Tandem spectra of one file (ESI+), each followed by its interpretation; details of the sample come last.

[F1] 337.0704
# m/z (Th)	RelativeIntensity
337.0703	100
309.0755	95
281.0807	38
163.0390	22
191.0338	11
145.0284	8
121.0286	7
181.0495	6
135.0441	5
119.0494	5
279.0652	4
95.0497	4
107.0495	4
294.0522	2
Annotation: C19H13O6+; most likely C19H12O6 as [M+H]+. No structure assigned. (p = 0.92). Collision energy 27.5.
Peaks:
  337.0703 precursor
  309.0755 C18H13O5+ (CO lost)
  281.0807 C17H13O4+ (C2O2 lost)
  279.0652 C17H11O4+ (C2H2O2 lost)
  191.0338 C10H7O4+
  163.0390 C9H7O3+
  145.0284 C9H5O2+
  135.0441 C8H7O2+
  121.0286 C7H5O2+
  119.0494 C8H7O+

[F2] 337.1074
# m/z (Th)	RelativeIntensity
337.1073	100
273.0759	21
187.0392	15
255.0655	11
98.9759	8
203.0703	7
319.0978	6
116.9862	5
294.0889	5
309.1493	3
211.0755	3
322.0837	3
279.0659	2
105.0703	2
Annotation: Ion formula C20H17O5+; adduct and structure open. (p = 0.99). Collision energy 27.5.
Peaks:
  337.1073 precursor
  322.0837 C19H14O5+•
  319.0978 C20H15O4+ (H2O lost)
  294.0889 C18H14O4+•
  279.0659 C17H11O4+ (C3H6O lost)
  273.0759 C15H13O5+ (C5H4 lost)
  255.0655 C15H11O4+ (C5H6O lost)
  211.0755 C14H11O2+
  203.0703 C12H11O3+
  187.0392 C11H7O3+
  105.0703 C8H9+

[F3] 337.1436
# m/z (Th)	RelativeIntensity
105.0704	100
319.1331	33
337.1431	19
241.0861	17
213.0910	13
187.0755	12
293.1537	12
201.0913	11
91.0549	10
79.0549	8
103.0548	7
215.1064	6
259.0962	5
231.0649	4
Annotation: Ion formula C21H21O4+; adduct and structure open. (p = 0.98). Collision energy 27.5.
Peaks:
  337.1431 precursor
  319.1331 C21H19O3+ (H2O lost)
  293.1537 C20H21O2+ (CO2 lost)
  259.0962 C15H15O4+ (C6H6 lost)
  241.0861 C15H13O3+ (C6H8O lost)
  231.0649 C13H11O4+
  215.1064 C14H15O2+
  213.0910 C14H13O2+
  201.0913 C13H13O2+
  187.0755 C12H11O2+
  105.0704 C8H9+
  103.0548 C8H7+
  91.0549 C7H7+
  79.0549 C6H7+

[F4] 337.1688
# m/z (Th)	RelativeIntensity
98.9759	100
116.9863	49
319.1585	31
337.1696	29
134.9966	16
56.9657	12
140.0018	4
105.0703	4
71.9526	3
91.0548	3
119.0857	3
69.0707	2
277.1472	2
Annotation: Unassigned. Collision energy 27.5.

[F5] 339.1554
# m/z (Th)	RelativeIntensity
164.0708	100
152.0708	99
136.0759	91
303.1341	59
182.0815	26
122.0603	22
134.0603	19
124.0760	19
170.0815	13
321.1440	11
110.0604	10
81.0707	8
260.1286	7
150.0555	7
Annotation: Ion formula C16H23N2O6+; adduct and structure open. (p = 0.93). Collision energy 27.5.
Peaks:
  321.1440 C16H21N2O5+ (H2O lost)
  303.1341 C16H19N2O4+ (2 H2O lost)
  260.1286 C15H18NO3+ (CH5NO3 lost)
  182.0815 C9H12NO3+
  170.0815 C8H12NO3+
  164.0708 C9H10NO2+
  152.0708 C8H10NO2+
  150.0555 C8H8NO2+
  136.0759 C8H10NO+
  134.0603 C8H8NO+
  124.0760 C7H10NO+
  122.0603 C7H8NO+
  110.0604 C6H8NO+
  81.0707 C6H9+

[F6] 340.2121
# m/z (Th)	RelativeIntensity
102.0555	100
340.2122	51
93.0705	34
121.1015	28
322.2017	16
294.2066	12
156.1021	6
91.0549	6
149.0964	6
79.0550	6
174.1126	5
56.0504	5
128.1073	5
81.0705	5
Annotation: Ion formula C18H30NO5+; adduct and structure open. (p = 0.95). Collision energy 27.5.
Peaks:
  340.2122 precursor
  322.2017 C18H28NO4+ (H2O lost)
  294.2066 C17H28NO3+ (CH2O2 lost)
  174.1126 C8H16NO3+
  156.1021 C8H14NO2+
  149.0964 C10H13O+
  128.1073 C7H14NO+
  121.1015 C9H13+
  102.0555 C4H8NO2+
  93.0705 C7H9+
  91.0549 C7H7+
  81.0705 C6H9+
  79.0550 C6H7+
  56.0504 C3H6N+

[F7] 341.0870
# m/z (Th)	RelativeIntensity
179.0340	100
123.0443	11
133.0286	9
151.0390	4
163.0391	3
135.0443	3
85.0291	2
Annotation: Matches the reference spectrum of Esculin. Formula C15H16O9, ion [M+H]+, structure O=c1ccc2cc(OC3OC(CO)C(O)C(O)C3O)c(O)cc2o1. Alternative with the same formula: Cichoriin (O=c1ccc2cc(O)c(OC3OC(CO)C(O)C(O)C3O)cc2o1). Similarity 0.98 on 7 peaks. Collision energy 27.5.
Peaks:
  179.0340 C9H7O4+
  151.0390 C8H7O3+
  135.0443 C8H7O2+
  133.0286 C8H5O2+
  123.0443 C7H7O2+
  85.0291 C4H5O2+

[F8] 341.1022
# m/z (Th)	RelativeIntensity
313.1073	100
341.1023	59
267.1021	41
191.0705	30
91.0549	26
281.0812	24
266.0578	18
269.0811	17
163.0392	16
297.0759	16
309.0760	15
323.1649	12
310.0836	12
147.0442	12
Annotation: Ion formula C19H17O6+; adduct and structure open. (p = 1.00). Collision energy 27.5.
Peaks:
  341.1023 precursor
  313.1073 C18H17O5+ (CO lost)
  310.0836 C18H14O5+•
  309.0760 C18H13O5+ (CH4O lost)
  297.0759 C17H13O5+ (C2H4O lost)
  281.0812 C17H13O4+ (C2H4O2 lost)
  269.0811 C16H13O4+ (C3H4O2 lost)
  267.1021 C17H15O3+ (C2H2O3 lost)
  266.0578 C16H10O4+•
  191.0705 C11H11O3+
  163.0392 C9H7O3+
  147.0442 C9H7O2+
  91.0549 C7H7+

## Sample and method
Study organism: Amorpha fruticosa
Acquired on: Q Exactive
Title: Reference metabolome of Amorpha fruticosa, several tissues, redundant spectra removed
